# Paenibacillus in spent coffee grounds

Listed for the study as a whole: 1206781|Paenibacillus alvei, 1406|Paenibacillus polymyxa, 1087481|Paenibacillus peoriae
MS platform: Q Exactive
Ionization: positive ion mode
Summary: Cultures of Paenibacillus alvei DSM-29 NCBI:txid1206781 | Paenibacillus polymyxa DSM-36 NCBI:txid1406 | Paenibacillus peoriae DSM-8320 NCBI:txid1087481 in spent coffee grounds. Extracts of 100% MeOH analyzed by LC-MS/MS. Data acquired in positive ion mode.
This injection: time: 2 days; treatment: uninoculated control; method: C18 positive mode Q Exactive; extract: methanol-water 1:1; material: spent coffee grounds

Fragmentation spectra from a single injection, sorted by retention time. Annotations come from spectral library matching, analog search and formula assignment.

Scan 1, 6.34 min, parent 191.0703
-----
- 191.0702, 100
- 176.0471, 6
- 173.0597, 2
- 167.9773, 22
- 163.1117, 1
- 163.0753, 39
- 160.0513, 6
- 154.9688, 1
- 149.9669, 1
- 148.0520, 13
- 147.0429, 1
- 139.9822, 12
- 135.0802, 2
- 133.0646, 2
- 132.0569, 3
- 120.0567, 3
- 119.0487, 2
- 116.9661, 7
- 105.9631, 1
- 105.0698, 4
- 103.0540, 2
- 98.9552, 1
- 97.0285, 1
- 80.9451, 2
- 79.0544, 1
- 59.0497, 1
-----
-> [M+H-H2O]+ of C11H12O4: 3,4-Dimethoxycinnamic acid, COc1ccc(C=CC(=O)O)cc1OC.
Annotated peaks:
  103.0540 C8H7+ (C3H4O3 lost)
  105.0698 C8H9+ (C3H2O3 lost)
  119.0487 C8H7O+ (C3H4O2 lost)
  133.0646 C9H9O+ (C2H2O2 lost)
  135.0802 C9H11O+ (C2O2 lost)
  148.0520 C9H8O2+•
  160.0513 C10H8O2+•
  163.0753 C10H11O2+ (CO lost)
  173.0597 C11H9O2+ (H2O lost)
  176.0471 C10H8O3+•
  191.0702 C11H11O3+ precursor
Possible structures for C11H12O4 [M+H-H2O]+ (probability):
  3,4-Dimethoxycinnamic acid, COc1ccc(C=CC(=O)O)cc1OC, p=95%
  something else, p=5%

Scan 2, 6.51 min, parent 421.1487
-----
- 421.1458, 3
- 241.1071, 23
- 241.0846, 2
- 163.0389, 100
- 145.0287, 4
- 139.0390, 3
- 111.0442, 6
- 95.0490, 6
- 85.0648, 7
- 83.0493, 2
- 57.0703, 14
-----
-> Composition C21H25O9+; not identified further.
Annotated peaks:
  57.0703 C4H9+
  85.0648 C5H9O+
  95.0490 C6H7O+
  111.0442 C6H7O2+
  145.0287 C9H5O2+
  163.0389 C9H7O3+
  241.1071 C12H17O5+ (C9H8O4 lost)
  421.1458 C21H25O9+ precursor

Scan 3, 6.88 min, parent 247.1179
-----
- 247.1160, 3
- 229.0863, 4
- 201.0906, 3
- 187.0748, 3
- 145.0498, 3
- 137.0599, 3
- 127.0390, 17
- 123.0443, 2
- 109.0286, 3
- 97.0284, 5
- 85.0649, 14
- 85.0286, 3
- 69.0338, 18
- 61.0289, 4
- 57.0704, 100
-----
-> Composition C11H19O6+; not identified further.
Annotated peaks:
  57.0704 C4H9+ (C7H10O6 lost)
  61.0289 C2H5O2+ (C9H14O4 lost)
  69.0338 C4H5O+ (C7H14O5 lost)
  85.0649 C5H9O+ (C6H10O5 lost)
  97.0284 C5H5O2+ (C6H14O4 lost)
  127.0390 C6H7O3+ (C5H12O3 lost)
  247.1160 C11H19O6+ precursor

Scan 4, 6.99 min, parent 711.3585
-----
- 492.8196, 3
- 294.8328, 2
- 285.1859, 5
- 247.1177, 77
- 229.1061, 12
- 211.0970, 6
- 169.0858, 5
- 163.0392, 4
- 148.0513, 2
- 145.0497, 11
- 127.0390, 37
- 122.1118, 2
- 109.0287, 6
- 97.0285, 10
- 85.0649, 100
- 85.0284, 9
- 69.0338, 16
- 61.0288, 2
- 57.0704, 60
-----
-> Composition C36H55O14+; not identified further.
Annotated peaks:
  57.0704 C4H9+
  69.0338 C4H5O+
  85.0284 C4H5O2+
  85.0649 C5H9O+
  97.0285 C5H5O2+
  109.0287 C6H5O2+
  127.0390 C6H7O3+
  145.0497 C6H9O4+
  169.0858 C9H13O3+
  211.0970 C11H15O4+
  247.1177 C11H19O6+
  285.1859 C19H25O2+

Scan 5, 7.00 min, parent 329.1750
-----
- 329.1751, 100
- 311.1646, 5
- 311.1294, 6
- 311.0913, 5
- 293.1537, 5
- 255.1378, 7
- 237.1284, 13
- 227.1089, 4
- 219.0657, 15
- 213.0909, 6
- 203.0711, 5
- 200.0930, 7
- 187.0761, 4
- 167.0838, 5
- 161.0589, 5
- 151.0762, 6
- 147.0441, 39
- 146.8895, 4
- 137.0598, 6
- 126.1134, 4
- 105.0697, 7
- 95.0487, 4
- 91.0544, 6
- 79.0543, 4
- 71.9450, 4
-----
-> Composition C20H25O4+; not identified further.
Annotated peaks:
  79.0543 C6H7+
  91.0544 C7H7+
  95.0487 C6H7O+
  105.0697 C8H9+
  137.0598 C8H9O2+ (C12H16O2 lost)
  147.0441 C9H7O2+ (C11H18O2 lost)
  151.0762 C9H11O2+ (C11H14O2 lost)
  161.0589 C10H9O2+ (C10H16O2 lost)
  187.0761 C12H11O2+ (C8H14O2 lost)
  203.0711 C12H11O3+ (C8H14O lost)
  213.0909 C14H13O2+ (C6H12O2 lost)
  219.0657 C12H11O4+ (C8H14 lost)
  237.1284 C17H17O+ (C3H8O3 lost)
  255.1378 C17H19O2+ (C3H6O2 lost)
  293.1537 C20H21O2+ (2 H2O lost)
  311.1646 C20H23O3+ (H2O lost)
  329.1751 C20H25O4+ precursor

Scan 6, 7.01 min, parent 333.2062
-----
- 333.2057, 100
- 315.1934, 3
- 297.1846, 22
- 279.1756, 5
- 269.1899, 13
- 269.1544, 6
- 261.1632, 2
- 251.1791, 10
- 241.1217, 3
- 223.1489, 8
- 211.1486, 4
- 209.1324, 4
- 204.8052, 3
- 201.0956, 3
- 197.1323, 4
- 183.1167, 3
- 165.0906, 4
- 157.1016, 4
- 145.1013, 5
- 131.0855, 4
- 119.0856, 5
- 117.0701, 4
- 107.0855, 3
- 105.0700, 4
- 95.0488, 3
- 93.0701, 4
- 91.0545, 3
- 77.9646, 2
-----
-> Composition C20H29O4+; not identified further. Class: Prenol lipids.
Annotated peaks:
  91.0545 C7H7+
  93.0701 C7H9+
  95.0488 C6H7O+
  105.0700 C8H9+
  107.0855 C8H11+
  117.0701 C9H9+
  119.0856 C9H11+
  131.0855 C10H11+
  145.1013 C11H13+ (C9H16O4 lost)
  157.1016 C12H13+ (C8H16O4 lost)
  165.0906 C10H13O2+ (C10H16O2 lost)
  183.1167 C14H15+ (C6H14O4 lost)
  197.1323 C15H17+ (C5H12O4 lost)
  211.1486 C16H19+ (C4H10O4 lost)
  223.1489 C17H19+ (C3H10O4 lost)
  251.1791 C19H23+ (CH6O4 lost)
  261.1632 C20H21+ (H8O4 lost)
  269.1544 C18H21O2+ (C2H8O2 lost)
  269.1899 C19H25O+ (CH2O2 + H2O lost)
  297.1846 C20H25O2+ (2 H2O lost)
  333.2057 C20H29O4+ precursor

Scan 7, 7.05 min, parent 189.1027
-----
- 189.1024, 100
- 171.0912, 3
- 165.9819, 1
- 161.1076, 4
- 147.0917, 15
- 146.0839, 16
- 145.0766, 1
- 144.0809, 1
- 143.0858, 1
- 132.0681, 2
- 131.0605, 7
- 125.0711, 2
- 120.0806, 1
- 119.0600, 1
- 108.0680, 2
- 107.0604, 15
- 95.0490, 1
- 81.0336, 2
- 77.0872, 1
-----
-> Composition C11H13N2O+; not identified further.
Annotated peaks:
  81.0336 C5H5O+ (C6H8N2 lost)
  95.0490 C6H7O+ (C5H6N2 lost)
  107.0604 C6H7N2+ (C5H6O lost)
  108.0680 C6H8N2+•
  119.0600 C7H7N2+ (C4H6O lost)
  125.0711 C6H9N2O+ (C5H4 lost)
  131.0605 C8H7N2+ (C3H6O lost)
  132.0681 C8H8N2+•
  144.0809 C10H10N+ (CH3NO lost)
  145.0766 C9H9N2+ (C2H4O lost)
  146.0839 C9H10N2+•
  147.0917 C9H11N2+ (C2H2O lost)
  161.1076 C10H13N2+ (CO lost)
  171.0912 C11H11N2+ (H2O lost)
  189.1024 C11H13N2O+ precursor

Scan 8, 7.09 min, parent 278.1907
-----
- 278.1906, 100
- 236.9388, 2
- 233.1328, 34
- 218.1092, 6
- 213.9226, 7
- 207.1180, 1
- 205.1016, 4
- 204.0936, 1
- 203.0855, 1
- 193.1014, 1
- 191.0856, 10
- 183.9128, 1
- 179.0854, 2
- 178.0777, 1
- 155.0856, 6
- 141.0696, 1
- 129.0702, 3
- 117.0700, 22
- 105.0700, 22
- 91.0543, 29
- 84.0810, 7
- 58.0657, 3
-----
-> Neutral formula C20H23N ([M+H]+); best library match Amitriptyline, SMILES CN(C)CCC=C1c2ccccc2CCc2ccccc21.
Annotated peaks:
  58.0657 C3H8N+ dimethyliminium
  84.0810 C5H10N+ (C15H14 lost)
  91.0543 C7H7+ benzyl/tropylium
  105.0700 C8H9+ (C12H15N lost)
  117.0700 C9H9+ (C11H15N lost)
  129.0702 C10H9+ (C10H15N lost)
  141.0696 C11H9+ (C9H15N lost)
  155.0856 C12H11+ (C8H13N lost)
  179.0854 C14H11+ (C6H13N lost)
  191.0856 C15H11+ (C5H13N lost)
  193.1014 C15H13+ (C5H11N lost)
  205.1016 C16H13+ from *C=C1c2ccccc2CCc2ccccc21
  218.1092 C17H14+•
  233.1328 C18H17+ (C2H7N lost)
  278.1906 C20H24N+ precursor

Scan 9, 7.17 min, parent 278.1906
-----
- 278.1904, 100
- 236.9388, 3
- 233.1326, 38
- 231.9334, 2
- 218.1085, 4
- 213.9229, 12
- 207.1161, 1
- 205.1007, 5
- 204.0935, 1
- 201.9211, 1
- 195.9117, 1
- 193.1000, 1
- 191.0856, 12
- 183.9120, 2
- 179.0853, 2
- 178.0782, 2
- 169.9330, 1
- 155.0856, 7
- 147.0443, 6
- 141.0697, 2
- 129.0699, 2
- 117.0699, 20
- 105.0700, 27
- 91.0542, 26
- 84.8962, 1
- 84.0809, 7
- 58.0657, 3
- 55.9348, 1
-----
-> Composition C20H24N+; not identified further.
Annotated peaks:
  58.0657 C3H8N+
  84.0809 C5H10N+ (C15H14 lost)
  91.0542 C7H7+ (C13H17N lost)
  105.0700 C8H9+ (C12H15N lost)
  117.0699 C9H9+ (C11H15N lost)
  129.0699 C10H9+ (C10H15N lost)
  141.0697 C11H9+ (C9H15N lost)
  155.0856 C12H11+ (C8H13N lost)
  179.0853 C14H11+ (C6H13N lost)
  191.0856 C15H11+ (C5H13N lost)
  205.1007 C16H13+ (C4H11N lost)
  218.1085 C17H14+•
  233.1326 C18H17+ (C2H7N lost)
  278.1904 C20H24N+ precursor

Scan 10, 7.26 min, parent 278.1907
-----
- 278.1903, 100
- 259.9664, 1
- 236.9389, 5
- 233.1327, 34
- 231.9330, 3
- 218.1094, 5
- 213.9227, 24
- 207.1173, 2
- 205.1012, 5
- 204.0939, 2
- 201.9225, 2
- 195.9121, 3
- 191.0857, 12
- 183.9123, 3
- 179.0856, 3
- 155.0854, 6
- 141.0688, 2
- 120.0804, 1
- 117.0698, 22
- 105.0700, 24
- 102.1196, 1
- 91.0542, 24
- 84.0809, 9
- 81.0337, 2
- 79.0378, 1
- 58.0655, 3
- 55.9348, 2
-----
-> Composition C20H24N+; not identified further. Class: Dibenzocycloheptenes.
Annotated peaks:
  58.0655 C3H8N+
  84.0809 C5H10N+ (C15H14 lost)
  91.0542 C7H7+ (C13H17N lost)
  105.0700 C8H9+ (C12H15N lost)
  117.0698 C9H9+ (C11H15N lost)
  155.0854 C12H11+ (C8H13N lost)
  179.0856 C14H11+ (C6H13N lost)
  191.0857 C15H11+ (C5H13N lost)
  205.1012 C16H13+ (C4H11N lost)
  207.1173 C16H15+ (C4H9N lost)
  218.1094 C17H14+•
  233.1327 C18H17+ (C2H7N lost)
  278.1903 C20H24N+ precursor

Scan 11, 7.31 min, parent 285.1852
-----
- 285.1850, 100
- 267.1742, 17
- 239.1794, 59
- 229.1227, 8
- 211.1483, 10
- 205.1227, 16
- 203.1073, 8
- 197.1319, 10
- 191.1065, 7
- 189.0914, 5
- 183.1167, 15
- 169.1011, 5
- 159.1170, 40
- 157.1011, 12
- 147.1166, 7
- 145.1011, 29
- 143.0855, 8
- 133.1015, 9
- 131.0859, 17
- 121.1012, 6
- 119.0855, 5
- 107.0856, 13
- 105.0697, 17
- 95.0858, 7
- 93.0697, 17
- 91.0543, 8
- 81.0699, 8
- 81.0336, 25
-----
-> Composition C19H25O2+; not identified further.
Annotated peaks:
  81.0336 C5H5O+
  81.0699 C6H9+
  91.0543 C7H7+ (C12H18O2 lost)
  93.0697 C7H9+ (C12H16O2 lost)
  95.0858 C7H11+ (C12H14O2 lost)
  105.0697 C8H9+ (C11H16O2 lost)
  107.0856 C8H11+ (C11H14O2 lost)
  119.0855 C9H11+ (C10H14O2 lost)
  121.1012 C9H13+ (C10H12O2 lost)
  131.0859 C10H11+ (C9H14O2 lost)
  133.1015 C10H13+ (C9H12O2 lost)
  143.0855 C11H11+ (C8H14O2 lost)
  145.1011 C11H13+ (C8H12O2 lost)
  147.1166 C11H15+ (C8H10O2 lost)
  157.1011 C12H13+ (C7H12O2 lost)
  159.1170 C12H15+ (C7H10O2 lost)
  169.1011 C13H13+ (C6H12O2 lost)
  183.1167 C14H15+ (C5H10O2 lost)
  189.0914 C12H13O2+ (C7H12 lost)
  191.1065 C12H15O2+ (C7H10 lost)
  197.1319 C15H17+ (C4H8O2 lost)
  203.1073 C13H15O2+ (C6H10 lost)
  205.1227 C13H17O2+ (C6H8 lost)
  211.1483 C16H19+ (C3H6O2 lost)
  229.1227 C15H17O2+ (C4H8 lost)
  239.1794 C18H23+ (CH2O2 lost)
  267.1742 C19H23O+ (H2O lost)
  285.1850 C19H25O2+ precursor

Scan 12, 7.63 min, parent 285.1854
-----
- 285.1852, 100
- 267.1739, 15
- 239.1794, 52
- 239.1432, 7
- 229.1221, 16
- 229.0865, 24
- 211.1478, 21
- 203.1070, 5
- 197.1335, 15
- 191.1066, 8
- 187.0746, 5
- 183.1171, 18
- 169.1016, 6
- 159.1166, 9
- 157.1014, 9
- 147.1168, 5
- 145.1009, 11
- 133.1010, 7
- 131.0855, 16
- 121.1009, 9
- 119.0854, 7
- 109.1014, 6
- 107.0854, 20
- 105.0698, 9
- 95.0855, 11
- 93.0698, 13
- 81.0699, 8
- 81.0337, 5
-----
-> Composition C19H25O2+; not identified further.
Annotated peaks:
  81.0337 C5H5O+
  81.0699 C6H9+
  93.0698 C7H9+ (C12H16O2 lost)
  95.0855 C7H11+ (C12H14O2 lost)
  105.0698 C8H9+ (C11H16O2 lost)
  107.0854 C8H11+ (C11H14O2 lost)
  109.1014 C8H13+ (C11H12O2 lost)
  119.0854 C9H11+ (C10H14O2 lost)
  121.1009 C9H13+ (C10H12O2 lost)
  131.0855 C10H11+ (C9H14O2 lost)
  133.1010 C10H13+ (C9H12O2 lost)
  145.1009 C11H13+ (C8H12O2 lost)
  147.1168 C11H15+ (C8H10O2 lost)
  157.1014 C12H13+ (C7H12O2 lost)
  159.1166 C12H15+ (C7H10O2 lost)
  169.1016 C13H13+ (C6H12O2 lost)
  183.1171 C14H15+ (C5H10O2 lost)
  187.0746 C12H11O2+ (C7H14 lost)
  191.1066 C12H15O2+ (C7H10 lost)
  203.1070 C13H15O2+ (C6H10 lost)
  211.1478 C16H19+ (C3H6O2 lost)
  229.1221 C15H17O2+ (C4H8 lost)
  239.1432 C17H19O+ (C2H6O lost)
  239.1794 C18H23+ (CH2O2 lost)
  267.1739 C19H23O+ (H2O lost)
  285.1852 C19H25O2+ precursor
Possible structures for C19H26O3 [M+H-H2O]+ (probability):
  CC1(C(=O)O)CCCC2(C)C3=CCC4CC3(CCC12)CC4=O, p=6%
  C=CC12CCC3C4(C)CCCC(=C)C4CC(O)C3(C1)OC2=O, p=4%
  something else, p=90%

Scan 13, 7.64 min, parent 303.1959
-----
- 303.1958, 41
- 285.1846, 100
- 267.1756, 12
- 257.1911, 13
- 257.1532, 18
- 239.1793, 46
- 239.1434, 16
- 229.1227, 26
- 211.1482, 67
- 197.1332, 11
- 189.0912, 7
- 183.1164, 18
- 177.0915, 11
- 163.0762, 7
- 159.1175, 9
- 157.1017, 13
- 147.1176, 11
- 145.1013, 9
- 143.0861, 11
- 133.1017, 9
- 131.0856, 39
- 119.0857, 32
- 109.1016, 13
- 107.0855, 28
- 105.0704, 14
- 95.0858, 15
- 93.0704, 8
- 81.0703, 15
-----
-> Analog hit: parthenolide | C=C1C(=O)OC2C1CCC(C)=CCCC1(C)OC21 | [M+H]+ | delta +54.0470 | +C4H6. Ion C19H27O3+, neutral C19H26O3. The formula is firmer than the structure.
Annotated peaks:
  81.0703 C6H9+
  93.0704 C7H9+
  95.0858 C7H11+
  105.0704 C8H9+ (C11H18O3 lost)
  107.0855 C8H11+ (C11H16O3 lost)
  109.1016 C8H13+ (C11H14O3 lost)
  119.0857 C9H11+ (C10H16O3 lost)
  131.0856 C10H11+ (C9H16O3 lost)
  133.1017 C10H13+ (C9H14O3 lost)
  143.0861 C11H11+ (C8H16O3 lost)
  145.1013 C11H13+ (C8H14O3 lost)
  147.1176 C11H15+ (C8H12O3 lost)
  157.1017 C12H13+ (C7H14O3 lost)
  159.1175 C12H15+ (C7H12O3 lost)
  183.1164 C14H15+ (C5H12O3 lost)
  189.0912 C12H13O2+ (C7H14O lost)
  197.1332 C15H17+ (C4H10O3 lost)
  211.1482 C16H19+ (C3H8O3 lost)
  229.1227 C15H17O2+ (C4H10O lost)
  239.1793 C18H23+ (CH2O2 + H2O lost)
  257.1532 C17H21O2+ (C2H6O lost)
  257.1911 C18H25O+ (CH2O2 lost)
  285.1846 C19H25O2+ (H2O lost)
  303.1958 C19H27O3+ precursor

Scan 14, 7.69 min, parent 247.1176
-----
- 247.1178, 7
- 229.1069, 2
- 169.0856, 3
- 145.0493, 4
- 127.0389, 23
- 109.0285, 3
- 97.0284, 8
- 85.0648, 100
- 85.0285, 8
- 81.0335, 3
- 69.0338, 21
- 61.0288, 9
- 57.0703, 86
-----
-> Composition C11H19O6+; not identified further.
Annotated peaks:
  57.0703 C4H9+ (C7H10O6 lost)
  61.0288 C2H5O2+ (C9H14O4 lost)
  69.0338 C4H5O+ (C7H14O5 lost)
  85.0285 C4H5O2+ (C7H14O4 lost)
  85.0648 C5H9O+ (C6H10O5 lost)
  97.0284 C5H5O2+ (C6H14O4 lost)
  127.0389 C6H7O3+ (C5H12O3 lost)
  247.1178 C11H19O6+ precursor

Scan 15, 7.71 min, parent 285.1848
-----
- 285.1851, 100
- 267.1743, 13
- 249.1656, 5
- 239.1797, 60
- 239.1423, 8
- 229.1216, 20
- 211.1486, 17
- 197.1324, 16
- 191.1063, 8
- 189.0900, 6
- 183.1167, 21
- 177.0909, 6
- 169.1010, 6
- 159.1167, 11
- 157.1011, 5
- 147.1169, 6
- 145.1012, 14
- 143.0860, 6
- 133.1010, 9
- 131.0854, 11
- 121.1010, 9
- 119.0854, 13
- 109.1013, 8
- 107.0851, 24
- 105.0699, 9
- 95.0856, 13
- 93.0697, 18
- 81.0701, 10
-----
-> Composition C19H25O2+; not identified further.
Annotated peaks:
  81.0701 C6H9+
  93.0697 C7H9+ (C12H16O2 lost)
  95.0856 C7H11+ (C12H14O2 lost)
  105.0699 C8H9+ (C11H16O2 lost)
  107.0851 C8H11+ (C11H14O2 lost)
  109.1013 C8H13+ (C11H12O2 lost)
  119.0854 C9H11+ (C10H14O2 lost)
  121.1010 C9H13+ (C10H12O2 lost)
  131.0854 C10H11+ (C9H14O2 lost)
  133.1010 C10H13+ (C9H12O2 lost)
  143.0860 C11H11+ (C8H14O2 lost)
  145.1012 C11H13+ (C8H12O2 lost)
  147.1169 C11H15+ (C8H10O2 lost)
  157.1011 C12H13+ (C7H12O2 lost)
  159.1167 C12H15+ (C7H10O2 lost)
  169.1010 C13H13+ (C6H12O2 lost)
  177.0909 C11H13O2+ (C8H12 lost)
  183.1167 C14H15+ (C5H10O2 lost)
  191.1063 C12H15O2+ (C7H10 lost)
  197.1324 C15H17+ (C4H8O2 lost)
  211.1486 C16H19+ (C3H6O2 lost)
  229.1216 C15H17O2+ (C4H8 lost)
  239.1423 C17H19O+ (C2H6O lost)
  239.1797 C18H23+ (CH2O2 lost)
  267.1743 C19H23O+ (H2O lost)
  285.1851 C19H25O2+ precursor

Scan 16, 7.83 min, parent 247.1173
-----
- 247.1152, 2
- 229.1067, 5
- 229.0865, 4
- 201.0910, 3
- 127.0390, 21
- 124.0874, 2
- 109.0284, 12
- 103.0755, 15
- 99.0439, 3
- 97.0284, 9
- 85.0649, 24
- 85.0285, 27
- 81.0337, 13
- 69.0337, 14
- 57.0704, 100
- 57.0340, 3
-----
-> Composition C11H19O6+; not identified further.
Annotated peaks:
  57.0704 C4H9+ (C7H10O6 lost)
  69.0337 C4H5O+ (C7H14O5 lost)
  81.0337 C5H5O+ (C6H14O5 lost)
  85.0285 C4H5O2+ (C7H14O4 lost)
  85.0649 C5H9O+ (C6H10O5 lost)
  97.0284 C5H5O2+ (C6H14O4 lost)
  103.0755 C5H11O2+ (C6H8O4 lost)
  109.0284 C6H5O2+ (C5H14O4 lost)
  127.0390 C6H7O3+ (C5H12O3 lost)
  229.1067 C11H17O5+ (H2O lost)
  247.1152 C11H19O6+ precursor

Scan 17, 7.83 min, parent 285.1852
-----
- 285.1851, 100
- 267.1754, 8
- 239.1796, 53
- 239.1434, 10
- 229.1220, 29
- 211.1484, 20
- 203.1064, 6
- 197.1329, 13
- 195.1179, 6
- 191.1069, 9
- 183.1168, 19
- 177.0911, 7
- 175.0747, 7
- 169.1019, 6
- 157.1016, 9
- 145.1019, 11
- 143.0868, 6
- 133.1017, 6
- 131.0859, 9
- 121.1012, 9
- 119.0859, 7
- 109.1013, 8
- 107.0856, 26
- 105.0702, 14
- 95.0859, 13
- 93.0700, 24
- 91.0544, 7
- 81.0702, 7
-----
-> Composition C19H25O2+; not identified further.
Annotated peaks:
  81.0702 C6H9+
  91.0544 C7H7+ (C12H18O2 lost)
  93.0700 C7H9+ (C12H16O2 lost)
  95.0859 C7H11+ (C12H14O2 lost)
  105.0702 C8H9+ (C11H16O2 lost)
  107.0856 C8H11+ (C11H14O2 lost)
  109.1013 C8H13+ (C11H12O2 lost)
  119.0859 C9H11+ (C10H14O2 lost)
  121.1012 C9H13+ (C10H12O2 lost)
  131.0859 C10H11+ (C9H14O2 lost)
  133.1017 C10H13+ (C9H12O2 lost)
  145.1019 C11H13+ (C8H12O2 lost)
  157.1016 C12H13+ (C7H12O2 lost)
  169.1019 C13H13+ (C6H12O2 lost)
  175.0747 C11H11O2+ (C8H14 lost)
  177.0911 C11H13O2+ (C8H12 lost)
  183.1168 C14H15+ (C5H10O2 lost)
  191.1069 C12H15O2+ (C7H10 lost)
  197.1329 C15H17+ (C4H8O2 lost)
  203.1064 C13H15O2+ (C6H10 lost)
  211.1484 C16H19+ (C3H6O2 lost)
  229.1220 C15H17O2+ (C4H8 lost)
  239.1434 C17H19O+ (C2H6O lost)
  239.1796 C18H23+ (CH2O2 lost)
  267.1754 C19H23O+ (H2O lost)
  285.1851 C19H25O2+ precursor

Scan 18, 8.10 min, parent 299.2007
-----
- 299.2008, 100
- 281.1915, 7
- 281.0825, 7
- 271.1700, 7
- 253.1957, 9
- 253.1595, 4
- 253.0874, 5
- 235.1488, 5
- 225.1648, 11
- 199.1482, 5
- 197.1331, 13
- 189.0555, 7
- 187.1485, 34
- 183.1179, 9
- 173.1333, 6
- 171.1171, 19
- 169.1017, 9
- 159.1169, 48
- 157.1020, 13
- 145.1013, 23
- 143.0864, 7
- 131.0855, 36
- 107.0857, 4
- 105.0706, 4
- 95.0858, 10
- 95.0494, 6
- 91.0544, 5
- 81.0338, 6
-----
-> Composition C20H27O2+; not identified further.
Annotated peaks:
  81.0338 C5H5O+
  91.0544 C7H7+
  95.0494 C6H7O+
  95.0858 C7H11+
  105.0706 C8H9+ (C12H18O2 lost)
  107.0857 C8H11+ (C12H16O2 lost)
  131.0855 C10H11+ (C10H16O2 lost)
  143.0864 C11H11+ (C9H16O2 lost)
  145.1013 C11H13+ (C9H14O2 lost)
  157.1020 C12H13+ (C8H14O2 lost)
  159.1169 C12H15+ (C8H12O2 lost)
  169.1017 C13H13+ (C7H14O2 lost)
  171.1171 C13H15+ (C7H12O2 lost)
  173.1333 C13H17+ (C7H10O2 lost)
  187.1485 C14H19+ (C6H8O2 lost)
  197.1331 C15H17+ (C5H10O2 lost)
  199.1482 C15H19+ (C5H8O2 lost)
  225.1648 C17H21+ (C3H6O2 lost)
  235.1488 C18H19+ (C2H8O2 lost)
  253.1595 C18H21O+ (C2H6O lost)
  253.1957 C19H25+ (CH2O2 lost)
  271.1700 C18H23O2+ (C2H4 lost)
  299.2008 C20H27O2+ precursor

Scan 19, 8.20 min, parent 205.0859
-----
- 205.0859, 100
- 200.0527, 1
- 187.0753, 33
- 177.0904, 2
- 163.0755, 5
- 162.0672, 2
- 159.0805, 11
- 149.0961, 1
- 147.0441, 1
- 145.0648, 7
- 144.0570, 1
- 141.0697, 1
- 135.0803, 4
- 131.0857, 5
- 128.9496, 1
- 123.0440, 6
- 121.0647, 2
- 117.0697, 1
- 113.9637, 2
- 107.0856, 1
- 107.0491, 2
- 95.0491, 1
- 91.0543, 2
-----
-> Composition C12H13O3+; not identified further.
Annotated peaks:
  91.0543 C7H7+ (C5H6O3 lost)
  107.0491 C7H7O+ (C5H6O2 lost)
  121.0647 C8H9O+ (C4H4O2 lost)
  123.0440 C7H7O2+ (C5H6O lost)
  131.0857 C10H11+ (C2H2O3 lost)
  135.0803 C9H11O+ (C3H2O2 lost)
  141.0697 C11H9+ (CH2O2 + H2O lost)
  145.0648 C10H9O+ (C2H4O2 lost)
  159.0805 C11H11O+ (CH2O2 lost)
  163.0755 C10H11O2+ (C2H2O lost)
  177.0904 C11H13O2+ (CO lost)
  187.0753 C12H11O2+ (H2O lost)
  205.0859 C12H13O3+ precursor

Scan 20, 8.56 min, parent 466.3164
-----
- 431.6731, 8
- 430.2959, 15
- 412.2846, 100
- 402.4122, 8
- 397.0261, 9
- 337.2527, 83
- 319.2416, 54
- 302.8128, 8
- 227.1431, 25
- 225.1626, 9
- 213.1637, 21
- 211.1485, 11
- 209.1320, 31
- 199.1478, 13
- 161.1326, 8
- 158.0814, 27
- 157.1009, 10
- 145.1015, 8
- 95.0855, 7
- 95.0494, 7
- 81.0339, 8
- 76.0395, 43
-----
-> [M+H]+ of glycocholic acid (C26H43NO6); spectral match. CC(CCC(O)=NCC(=O)O)C1CCC2C3C(O)CC4CC(O)CCC4(C)C3CC(O)C12C.
Annotated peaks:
  76.0395 C2H6NO2+
  158.0814 C7H12NO3+ from *C(C)CCC(O)=NCC(=O)O
  199.1478 C15H19+
  209.1320 C16H17+
  213.1637 C16H21+
  227.1431 C16H19O+
  319.2416 C24H31+ (C2H13NO6 lost)
  337.2527 C24H33O+ (C2H11NO5 lost)
  412.2846 C26H38NO3+ (3 H2O lost)
